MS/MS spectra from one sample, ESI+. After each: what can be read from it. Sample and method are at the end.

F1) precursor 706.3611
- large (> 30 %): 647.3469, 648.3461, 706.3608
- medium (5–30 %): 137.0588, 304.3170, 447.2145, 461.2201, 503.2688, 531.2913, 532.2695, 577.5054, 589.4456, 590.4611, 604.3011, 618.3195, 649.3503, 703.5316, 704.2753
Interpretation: Formula only (level 4): C39H44FN9O3, [M+H]+. RT 10.7 min.
Annotated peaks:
447.2145: C24H27N6O3+
604.3011: C35H38N7O3+
618.3195: C36H40N7O3+
647.3469: C37H43N8O3+
648.3461: C38H43FN7O2+
706.3608: precursor

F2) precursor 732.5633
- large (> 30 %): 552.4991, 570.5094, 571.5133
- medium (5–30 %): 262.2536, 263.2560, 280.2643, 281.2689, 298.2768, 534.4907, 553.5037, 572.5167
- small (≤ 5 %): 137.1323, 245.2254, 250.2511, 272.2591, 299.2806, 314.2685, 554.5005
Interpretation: Ion C40H78NO10+, likely [M+H]+ of C40H77NO10; structure open. Estimated probability 0.97. RT 11.0 min.
Annotated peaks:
262.2536: C18H32N+
272.2591: C16H34NO2+
280.2643: C18H34NO+
552.4991: C34H66NO4+
570.5094: C34H68NO5+

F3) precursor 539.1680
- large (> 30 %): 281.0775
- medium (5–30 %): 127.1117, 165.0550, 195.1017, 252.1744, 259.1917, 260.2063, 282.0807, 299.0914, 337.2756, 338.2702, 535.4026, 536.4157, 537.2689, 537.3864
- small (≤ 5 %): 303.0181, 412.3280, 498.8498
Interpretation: The ion is C30H28NaO8+. Estimated probability 0.96. RT 10.8 min.
Annotated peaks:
127.1117: C8H15O+
165.0550: C9H9O3+
195.1017: C11H15O3+
281.0775: C15H14NaO4+
299.0914: C17H15O5+

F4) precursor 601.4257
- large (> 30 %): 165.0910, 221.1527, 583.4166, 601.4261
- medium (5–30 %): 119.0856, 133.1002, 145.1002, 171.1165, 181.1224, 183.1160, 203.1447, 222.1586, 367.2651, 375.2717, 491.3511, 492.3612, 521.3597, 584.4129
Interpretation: The ion is C40H57O4+. Class: Prenol lipids. Estimated probability 1.00. RT 10.4 min.
Annotated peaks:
119.0856: C9H11+
133.1002: C10H13+
145.1002: C11H13+
165.0910: C10H13O2+
171.1165: C13H15+
181.1224: C11H17O2+
183.1160: C14H15+
221.1527: C14H21O2+
491.3511: C33H47O3+
583.4166: C40H55O3+
601.4261: precursor

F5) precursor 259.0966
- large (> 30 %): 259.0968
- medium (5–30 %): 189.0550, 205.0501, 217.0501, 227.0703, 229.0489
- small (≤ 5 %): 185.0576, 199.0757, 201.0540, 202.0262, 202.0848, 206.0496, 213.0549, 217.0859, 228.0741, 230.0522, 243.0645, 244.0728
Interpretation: Ion C15H15O4+, likely [M+H]+ of C15H14O4; structure open. Class: Coumarins and derivatives. Estimated probability 0.91. RT 10.4 min.
Annotated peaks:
189.0550: C11H9O3+
199.0757: C13H11O2+
201.0540: C12H9O3+
205.0501: C11H9O4+
213.0549: C13H9O3+
217.0501: C12H9O4+
217.0859: C13H13O3+
227.0703: C14H11O3+
229.0489: C13H9O4+
243.0645: C14H11O4+
244.0728: C14H12O4+•
259.0968: precursor
Structure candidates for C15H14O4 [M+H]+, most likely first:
Xanthoxyletin, COc1c2c(cc3oc(=O)ccc13)OC(C)(C)C=C2: 0.24
5-Methoxyseselin, COc1cc2c(c3oc(=O)ccc13)C=CC(C)(C)O2: 0.07
other: 0.69

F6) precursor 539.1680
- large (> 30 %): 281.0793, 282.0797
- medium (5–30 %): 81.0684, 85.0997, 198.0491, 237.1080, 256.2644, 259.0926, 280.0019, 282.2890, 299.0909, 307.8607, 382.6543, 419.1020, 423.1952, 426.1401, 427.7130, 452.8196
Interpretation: The ion is C30H28NaO8+. Estimated probability 0.96. RT 10.2 min.
Annotated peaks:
281.0793: C15H14NaO4+
299.0909: C17H15O5+

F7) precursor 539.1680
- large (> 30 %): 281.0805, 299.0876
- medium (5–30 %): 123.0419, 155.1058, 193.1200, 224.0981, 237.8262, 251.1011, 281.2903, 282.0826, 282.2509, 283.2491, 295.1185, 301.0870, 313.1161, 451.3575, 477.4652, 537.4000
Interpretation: The ion is C30H28NaO8+. Estimated probability 0.97. RT 10.7 min.
Annotated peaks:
123.0419: C5H8NaO2+
155.1058: C9H15O2+
193.1200: C10H18NaO2+
281.0805: C17H13O4+
295.1185: C15H19O6+
301.0870: C20H13O3+

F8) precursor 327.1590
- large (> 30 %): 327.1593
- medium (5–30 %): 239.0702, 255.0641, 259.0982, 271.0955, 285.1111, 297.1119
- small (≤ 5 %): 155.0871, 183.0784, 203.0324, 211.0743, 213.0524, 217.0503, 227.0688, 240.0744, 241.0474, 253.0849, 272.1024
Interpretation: Ion C20H23O4+, likely [M+H]+ of C20H22O4; structure open. Estimated probability 0.98. RT 10.5 min.
Annotated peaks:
217.0503: C12H9O4+
239.0702: C15H11O3+
253.0849: C16H13O3+
255.0641: C15H11O4+
271.0955: C16H15O4+
285.1111: C17H17O4+
297.1119: C18H17O4+
327.1593: precursor
Structure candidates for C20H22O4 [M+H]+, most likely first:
Dentatin, C=CC(C)(C)c1c2c(c(OC)c3ccc(=O)oc13)C=CC(C)(C)O2: 0.29
C=CC(C)(C)c1c(OC)c2c(c3ccc(=O)oc13)OC(C)(C)C=C2: 0.17
other: 0.54

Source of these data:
Species: Citrus sinensis
Acquired on: maXis 4G
Preparation in this study: Leaves extracted with ethanol; LC-MS on a maXis 4G QTOF mass spectrometer.
Material: leaf
Extract: ethanol
Method: maXis 4G LC-MS
Dataset: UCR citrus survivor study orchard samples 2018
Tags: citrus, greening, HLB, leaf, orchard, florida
